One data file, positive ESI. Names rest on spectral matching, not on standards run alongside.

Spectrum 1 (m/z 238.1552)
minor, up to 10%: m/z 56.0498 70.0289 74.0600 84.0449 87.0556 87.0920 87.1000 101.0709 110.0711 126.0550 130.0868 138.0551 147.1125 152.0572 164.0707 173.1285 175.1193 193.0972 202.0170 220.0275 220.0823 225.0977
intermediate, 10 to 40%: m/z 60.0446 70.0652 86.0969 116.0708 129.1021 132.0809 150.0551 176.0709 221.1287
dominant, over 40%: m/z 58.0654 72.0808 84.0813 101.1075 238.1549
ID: The ion is C12H20N3O2+. Observed at 1.5 min. Energy setting: 30.
Fragment ions: 238.1549 C12H20N3O2+ precursor; 221.1287 C12H17N2O2+ (loss of NH3); 193.0972 C10H13N2O2+ (loss of C2H7N); 173.1285 C8H17N2O2+ (loss of C4H3N); 164.0707 C9H10NO2+ (loss of C3H10N2); 150.0551 C8H8NO2+ (loss of C4H12N2); 147.1125 C6H15N2O2+ (loss of C6H5N); 132.0809 C9H10N+; 130.0868 C6H12NO2+; 129.1021 C6H13N2O+; 116.0708 C5H10NO2+; 110.0711 C5H8N3+; 101.1075 C5H13N2+; 101.0709 C4H9N2O+; 86.0969 C5H12N+; 84.0813 C5H10N+; 84.0449 C4H6NO+; 72.0808 C4H10N+; 70.0652 C4H8N+; 70.0289 C3H4NO+; 60.0446 C2H6NO+; 58.0654 C3H8N+

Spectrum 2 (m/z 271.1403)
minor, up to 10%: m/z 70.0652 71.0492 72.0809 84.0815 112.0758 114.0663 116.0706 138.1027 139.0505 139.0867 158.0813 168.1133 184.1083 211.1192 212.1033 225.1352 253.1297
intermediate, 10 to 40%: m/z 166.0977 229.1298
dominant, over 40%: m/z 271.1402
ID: The ion is C11H19N4O4+. Likely class: Carboxylic acids and derivatives. Observed at 1.4 min. Energy setting: 30.
Fragment ions: 271.1402 C11H19N4O4+ precursor; 253.1297 C11H17N4O3+ (loss of H2O); 229.1298 C9H17N4O3+ (loss of C2H2O); 225.1352 C10H17N4O2+ (loss of CH2O2); 212.1033 C9H14N3O3+ (loss of C2H5NO); 211.1192 C9H15N4O2+ (loss of C2H4O2); 184.1083 C8H14N3O2+ (loss of C3H5NO2); 168.1133 C8H14N3O+; 166.0977 C8H12N3O+; 158.0813 C7H12NO3+; 139.0867 C7H11N2O+; 138.1027 C7H12N3+; 116.0706 C5H10NO2+; 114.0663 C4H8N3O+; 112.0758 C6H10NO+; 70.0652 C4H8N+

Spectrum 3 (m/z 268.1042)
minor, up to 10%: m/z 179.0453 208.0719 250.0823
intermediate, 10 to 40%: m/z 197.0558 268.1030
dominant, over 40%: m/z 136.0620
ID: The ion is C10H14N5O4+. Observed at 1.4 min. Energy setting: 30.
Fragment ions: 268.1030 C10H14N5O4+ precursor; 197.0558 C8H9N2O4+ (loss of C2H5N3); 136.0620 C5H6N5+
Possible structures for C10H13N5O4 [M+H]+ (probability): 2-(hydroxymethyl)-5-(2-imino-1H-purin-9-yl)oxolane-3,4-diol, N=c1nc2c(c[nH]1)ncn2C1OC(CO)C(O)C1O (14%); 2-(6-aminopurin-9-yl)-5-methoxyoxolane-3,4-diol, COC1OC(n2cnc3c(N)ncnc32)C(O)C1O (8%); Adenosine, Nc1ncnc2c1ncn2C1OC(CO)C(O)C1O (7%); none of these (71%)

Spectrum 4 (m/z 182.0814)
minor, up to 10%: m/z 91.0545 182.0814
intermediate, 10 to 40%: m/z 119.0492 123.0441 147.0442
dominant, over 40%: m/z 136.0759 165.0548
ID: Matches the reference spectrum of Tyrosine. Formula C9H11NO3, ion [M+H]+, structure NC(Cc1ccc(O)cc1)C(=O)O. Compound class: Organic acids and derivatives / Carboxylic acids and derivatives. Observed at 1.5 min. Energy setting: 30.
Fragment ions: 182.0814 C9H12NO3+ precursor; 165.0548 C9H9O3+ (loss of NH3); 147.0442 C9H7O2+ (loss of H2O + NH3); 136.0759 C8H10NO+ (loss of CH2O2); 123.0441 C7H7O2+ (loss of C2H5NO); 119.0492 C8H7O+ (loss of CH5NO2); 91.0545 C7H7+ (loss of C2H5NO3)

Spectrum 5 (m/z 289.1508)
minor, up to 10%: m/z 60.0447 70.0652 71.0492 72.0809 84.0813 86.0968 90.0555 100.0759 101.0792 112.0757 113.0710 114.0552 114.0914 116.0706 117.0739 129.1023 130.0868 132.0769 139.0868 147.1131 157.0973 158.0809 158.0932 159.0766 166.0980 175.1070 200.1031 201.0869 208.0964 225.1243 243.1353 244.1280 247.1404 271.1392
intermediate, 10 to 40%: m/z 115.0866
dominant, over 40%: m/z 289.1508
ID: C11H21N4O5+; most likely C11H20N4O5 as [M+H]+. No structure assigned. Likely class: Carboxylic acids and derivatives. Observed at 1.5 min. Energy setting: 30.
Fragment ions: 289.1508 C11H21N4O5+ precursor; 247.1404 C9H19N4O4+ (loss of C2H2O); 201.0869 C8H13N2O4+ (loss of C3H8N2O); 200.1031 C8H14N3O3+ (loss of C3H7NO2); 175.1070 C7H15N2O3+; 166.0980 C8H12N3O+; 159.0766 C6H11N2O3+; 158.0932 C6H12N3O2+; 158.0809 C7H12NO3+; 157.0973 C7H13N2O2+; 147.1131 C6H15N2O2+; 139.0868 C7H11N2O+; 132.0769 C4H10N3O2+; 130.0868 C6H12NO2+; 129.1023 C6H13N2O+; 116.0706 C5H10NO2+; 115.0866 C5H11N2O+; 114.0914 C6H12NO+; 114.0552 C5H8NO2+; 113.0710 C5H9N2O+; 112.0757 C6H10NO+; 100.0759 C5H10NO+; 90.0555 C3H8NO2+; 86.0968 C5H12N+; 84.0813 C5H10N+; 72.0809 C4H10N+; 71.0492 C4H7O+; 70.0652 C4H8N+; 60.0447 C2H6NO+

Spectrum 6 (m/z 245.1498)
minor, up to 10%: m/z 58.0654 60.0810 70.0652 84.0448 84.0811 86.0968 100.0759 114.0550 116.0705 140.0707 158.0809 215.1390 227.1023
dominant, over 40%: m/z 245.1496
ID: The ion is C11H21N2O4+. Likely class: Carboxylic acids and derivatives. Observed at 1.5 min. Energy setting: 30.
Fragment ions: 245.1496 C11H21N2O4+ precursor; 215.1390 C10H19N2O3+ (loss of CH2O); 158.0809 C7H12NO3+ (loss of C4H9NO); 140.0707 C7H10NO2+; 116.0705 C5H10NO2+; 114.0550 C5H8NO2+; 100.0759 C5H10NO+; 86.0968 C5H12N+; 84.0811 C5H10N+; 84.0448 C4H6NO+; 70.0652 C4H8N+; 60.0810 C3H10N+; 58.0654 C3H8N+

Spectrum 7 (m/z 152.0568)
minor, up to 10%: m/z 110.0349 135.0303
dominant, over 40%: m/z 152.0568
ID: The ion is C5H6N5O+. Likely class: Imidazopyrimidines. Observed at 1.5 min. Energy setting: 30.
Fragment ions: 152.0568 C5H6N5O+ precursor; 135.0303 C5H3N4O+ (loss of NH3); 110.0349 C4H4N3O+ (loss of CH2N2)

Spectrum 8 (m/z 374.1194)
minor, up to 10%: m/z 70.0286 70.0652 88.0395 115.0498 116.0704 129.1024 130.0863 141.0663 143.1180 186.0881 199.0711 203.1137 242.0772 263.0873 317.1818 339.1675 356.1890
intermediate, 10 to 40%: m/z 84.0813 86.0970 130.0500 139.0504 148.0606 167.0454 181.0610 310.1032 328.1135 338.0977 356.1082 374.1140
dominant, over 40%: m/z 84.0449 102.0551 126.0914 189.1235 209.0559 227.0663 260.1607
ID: C14H20N3O9+; most likely C14H19N3O9 as [M+H]+. No structure assigned. Observed at 1.5 min. Energy setting: 30.
Fragment ions: 356.1082 C14H18N3O8+ (loss of H2O); 338.0977 C14H16N3O7+ (loss of 2 H2O); 328.1135 C13H18N3O7+ (loss of CH2O2); 310.1032 C13H16N3O6+ (loss of CH2O2 + H2O); 263.0873 C9H15N2O7+; 242.0772 C9H12N3O5+; 227.0663 C9H11N2O5+; 209.0559 C9H9N2O4+; 199.0711 C8H11N2O4+; 189.1235 C8H17N2O3+; 186.0881 C7H12N3O3+; 181.0610 C8H9N2O3+; 167.0454 C7H7N2O3+; 148.0606 C5H10NO4+; 143.1180 C7H15N2O+; 141.0663 C6H9N2O2+; 139.0504 C6H7N2O2+; 130.0863 C6H12NO2+; 130.0500 C5H8NO3+; 129.1024 C6H13N2O+; 126.0914 C7H12NO+; 115.0498 C4H7N2O2+; 102.0551 C4H8NO2+; 88.0395 C3H6NO2+; 86.0970 C5H12N+; 84.0813 C5H10N+; 84.0449 C4H6NO+; 70.0652 C4H8N+; 70.0286 C3H4NO+
Possible structures for C14H21N3O10 [M+H-H2O]+ (probability): Glu-Asp-Glu, NC(CCC(=O)O)C(=O)NC(CC(=O)O)C(=O)NC(CCC(=O)O)C(=O)O (13%); none of these (87%)

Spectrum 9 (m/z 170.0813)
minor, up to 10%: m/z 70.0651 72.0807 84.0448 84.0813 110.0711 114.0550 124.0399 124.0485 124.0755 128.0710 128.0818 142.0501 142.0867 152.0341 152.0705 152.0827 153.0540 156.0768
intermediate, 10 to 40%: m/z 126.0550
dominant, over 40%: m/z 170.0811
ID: The ion is C8H12NO3+. Observed at 1.5 min. Energy setting: 30.
Fragment ions: 170.0811 C8H12NO3+ precursor; 153.0540 C8H9O3+ (loss of NH3); 152.0705 C8H10NO2+ (loss of H2O); 142.0867 C7H12NO2+ (loss of CO); 142.0501 C6H8NO3+ (loss of C2H4); 128.0710 C6H10NO2+ (loss of C2H2O); 126.0550 C6H8NO2+ (loss of C2H4O); 124.0755 C7H10NO+ (loss of CH2O2); 124.0399 C6H6NO2+ (loss of C2H6O); 114.0550 C5H8NO2+ (loss of C3H4O); 84.0813 C5H10N+ (loss of C3H2O3); 84.0448 C4H6NO+ (loss of C4H6O2); 72.0807 C4H10N+ (loss of C4H2O3); 70.0651 C4H8N+

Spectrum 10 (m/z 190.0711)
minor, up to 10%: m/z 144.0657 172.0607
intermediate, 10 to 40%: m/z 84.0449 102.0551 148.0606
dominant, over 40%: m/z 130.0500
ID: [M+H]+ of N-acetyl-dl-glutamic acid (C7H11NO5); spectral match. CC(O)=NC(CCC(=O)O)C(=O)O Isomers are not excluded. (Carboxylic acids and derivatives). Observed at 1.5 min. Energy setting: 30.
Fragment ions: 172.0607 C7H10NO4+ (loss of H2O); 148.0606 C5H10NO4+ (loss of C2H2O); 144.0657 C6H10NO3+ (loss of CH2O2); 130.0500 C5H8NO3+ (*CC(N=C(C)O)C(=O)O); 102.0551 C4H8NO2+ (loss of C3H4O3); 84.0449 C4H6NO+

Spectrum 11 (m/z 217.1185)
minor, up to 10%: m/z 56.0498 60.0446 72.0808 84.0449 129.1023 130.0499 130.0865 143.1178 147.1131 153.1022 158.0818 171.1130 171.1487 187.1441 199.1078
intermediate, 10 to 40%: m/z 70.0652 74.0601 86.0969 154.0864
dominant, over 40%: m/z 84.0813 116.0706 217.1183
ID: C9H17N2O4+; most likely C9H16N2O4 as [M+H]+. No structure assigned. Likely class: Carboxylic acids and derivatives. Observed at 1.5 min. Energy setting: 30.
Fragment ions: 217.1183 C9H17N2O4+ precursor; 199.1078 C9H15N2O3+ (loss of H2O); 171.1130 C8H15N2O2+ (loss of CH2O2); 154.0864 C8H12NO2+ (loss of CH5NO2); 147.1131 C6H15N2O2+ (loss of C3H2O2); 143.1178 C7H15N2O+ (loss of C2H2O3); 130.0865 C6H12NO2+ (loss of C3H5NO2); 129.1023 C6H13N2O+ (loss of C3H4O3); 116.0706 C5H10NO2+; 86.0969 C5H12N+; 84.0813 C5H10N+; 84.0449 C4H6NO+; 74.0601 C3H8NO+; 70.0652 C4H8N+; 60.0446 C2H6NO+; 56.0498 C3H6N+

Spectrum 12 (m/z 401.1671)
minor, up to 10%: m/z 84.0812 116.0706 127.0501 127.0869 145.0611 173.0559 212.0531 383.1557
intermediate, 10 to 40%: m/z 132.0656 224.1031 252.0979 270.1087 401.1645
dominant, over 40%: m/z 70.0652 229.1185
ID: C16H25N4O8+; most likely C16H24N4O8 as [M+H]+. No structure assigned. Likely class: Polypeptides. Observed at 1.5 min. Energy setting: 30.
Fragment ions: 401.1645 C16H25N4O8+ precursor; 383.1557 C16H23N4O7+ (loss of H2O); 270.1087 C11H16N3O5+; 252.0979 C11H14N3O4+; 229.1185 C10H17N2O4+; 224.1031 C10H14N3O3+; 132.0656 C5H10NO3+; 116.0706 C5H10NO2+; 70.0652 C4H8N+
Possible structures for C16H24N4O8 [M+H]+ (probability): NC(CC(=O)O)C(=O)NCC(=O)N1CCCC1C(=O)N1CC(O)CC1C(=O)O (in silico) (18%); NCC(=O)NC(CC(=O)O)C(=O)N1CCCC1C(=O)N1CC(O)CC1C(=O)O (in silico) (6%); none of these (76%)

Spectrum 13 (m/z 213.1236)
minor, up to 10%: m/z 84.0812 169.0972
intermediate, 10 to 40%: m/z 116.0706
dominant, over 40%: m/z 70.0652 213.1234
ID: The ion is C10H17N2O3+. Likely class: Carboxylic acids and derivatives. Observed at 1.4 min. Energy setting: 30.
Fragment ions: 213.1234 C10H17N2O3+ precursor; 116.0706 C5H10NO2+ (loss of C5H7NO); 70.0652 C4H8N+

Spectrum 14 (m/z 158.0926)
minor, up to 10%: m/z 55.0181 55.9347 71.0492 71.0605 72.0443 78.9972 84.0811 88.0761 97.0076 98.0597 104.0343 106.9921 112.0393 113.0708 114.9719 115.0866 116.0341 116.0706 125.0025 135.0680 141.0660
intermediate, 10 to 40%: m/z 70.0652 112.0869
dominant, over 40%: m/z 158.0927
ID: C6H12N3O2+; most likely C6H11N3O2 as [M+H]+. No structure assigned. Likely class: Carboxylic acids and derivatives. Observed at 1.4 min. Energy setting: 30.
Fragment ions: 158.0927 C6H12N3O2+ precursor; 141.0660 C6H9N2O2+ (loss of NH3); 116.0706 C5H10NO2+ (loss of CH2N2); 115.0866 C5H11N2O+ (loss of HNCO); 113.0708 C5H9N2O+ (loss of CH3NO); 112.0869 C5H10N3+ (loss of CH2O2); 84.0811 C5H10N+ (loss of CH2N2O2); 71.0492 C4H7O+ (loss of C2H5N3O); 70.0652 C4H8N+ (loss of C2H4N2O2)
Possible structures for C6H11N3O2 [M+H]+ (probability): NC1=NCCCC(C(=O)O)N1 (24%); none of these (76%)

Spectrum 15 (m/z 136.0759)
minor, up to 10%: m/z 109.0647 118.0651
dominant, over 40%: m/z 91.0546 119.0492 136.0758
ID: The ion is C8H10NO+. Possibly formed in the source. Observed at 1.5 min. Energy setting: 30.
Fragment ions: 136.0758 C8H10NO+ precursor; 119.0492 C8H7O+ (loss of NH3); 118.0651 C8H8N+ (loss of H2O); 91.0546 C7H7+ (loss of CH3NO)

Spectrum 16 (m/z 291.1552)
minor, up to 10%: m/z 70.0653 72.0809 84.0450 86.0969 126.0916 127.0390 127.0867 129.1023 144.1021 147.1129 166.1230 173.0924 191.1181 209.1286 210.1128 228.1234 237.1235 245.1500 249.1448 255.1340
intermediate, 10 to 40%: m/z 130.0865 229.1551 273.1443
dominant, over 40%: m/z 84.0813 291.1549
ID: C12H23N2O6+; most likely C12H22N2O6 as [M+H]+. No structure assigned. Likely class: Carboxylic acids and derivatives. Observed at 1.5 min. Energy setting: 30.
Fragment ions: 291.1549 C12H23N2O6+ precursor; 273.1443 C12H21N2O5+ (loss of H2O); 255.1340 C12H19N2O4+ (loss of 2 H2O); 249.1448 C10H21N2O5+ (loss of C2H2O); 245.1500 C11H21N2O4+ (loss of CH2O2); 237.1235 C12H17N2O3+ (loss of 3 H2O); 229.1551 C11H21N2O3+ (loss of CH2O3); 228.1234 C11H18NO4+ (loss of CH5NO2); 210.1128 C11H16NO3+ (loss of CH7NO3); 209.1286 C11H17N2O2+ (loss of CH6O4); 191.1181 C11H15N2O+; 173.0924 C7H13N2O3+; 166.1230 C10H16NO+; 147.1129 C6H15N2O2+; 144.1021 C7H14NO2+; 130.0865 C6H12NO2+; 129.1023 C6H13N2O+; 127.0867 C6H11N2O+; 84.0813 C5H10N+; 70.0653 C4H8N+
Possible structures for C12H22N2O6 [M+H]+ (probability): CC(O)(CC(=O)O)CC(=O)NCCCCC(N)C(=O)O (in silico) (16%); CC(O)(CC(=O)O)CC(=O)NC(CCCCN)C(=O)O (10%); none of these (74%)

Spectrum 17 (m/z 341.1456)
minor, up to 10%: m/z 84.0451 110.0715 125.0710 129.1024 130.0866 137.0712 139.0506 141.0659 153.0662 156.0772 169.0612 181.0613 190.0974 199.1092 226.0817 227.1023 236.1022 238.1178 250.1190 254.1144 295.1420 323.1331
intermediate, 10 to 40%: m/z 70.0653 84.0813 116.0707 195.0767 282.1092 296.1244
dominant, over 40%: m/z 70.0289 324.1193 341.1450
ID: The ion is C14H21N4O6+. Observed at 1.5 min. Energy setting: 30.
Fragment ions: 341.1450 C14H21N4O6+ precursor; 324.1193 C14H18N3O6+ (loss of NH3); 296.1244 C13H18N3O5+ (loss of CH3NO); 282.1092 C12H16N3O5+ (loss of C2H5NO); 236.1022 C11H14N3O3+; 227.1023 C10H15N2O4+; 195.0767 C9H11N2O3+; 190.0974 C10H12N3O+; 181.0613 C8H9N2O3+; 153.0662 C7H9N2O2+; 139.0506 C6H7N2O2+; 125.0710 C6H9N2O+; 116.0707 C5H10NO2+; 110.0715 C5H8N3+; 84.0813 C5H10N+; 70.0653 C4H8N+; 70.0289 C3H4NO+

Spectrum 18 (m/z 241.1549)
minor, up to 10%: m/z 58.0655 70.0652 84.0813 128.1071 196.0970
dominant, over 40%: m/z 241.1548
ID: The ion is C12H21N2O3+. Likely class: Carboxylic acids and derivatives. Observed at 1.4 min. Energy setting: 30.
Fragment ions: 241.1548 C12H21N2O3+ precursor; 196.0970 C10H14NO3+ (loss of C2H7N); 128.1071 C7H14NO+; 84.0813 C5H10N+; 70.0652 C4H8N+; 58.0655 C3H8N+
Possible structures (probability): N,N-dimethyl-prolyl-proline, C[N+]1(C)CCCC1C(=O)N1CCCC1C(=O)O as [M]+ (30%); CN(C)CCC=CC(=O)N1CCCC1C(=O)O as [M+H]+ (in silico) (3%); none of these (67%)

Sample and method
Mass spectrometer: Thermo Q Exactive Orbitrap
Sample: run type: pooled QC; chromatography: Reversed phase; Thermo Hypersil GOLD aQ (100 x 2.1mm,1.9um); material: Feces
Dataset: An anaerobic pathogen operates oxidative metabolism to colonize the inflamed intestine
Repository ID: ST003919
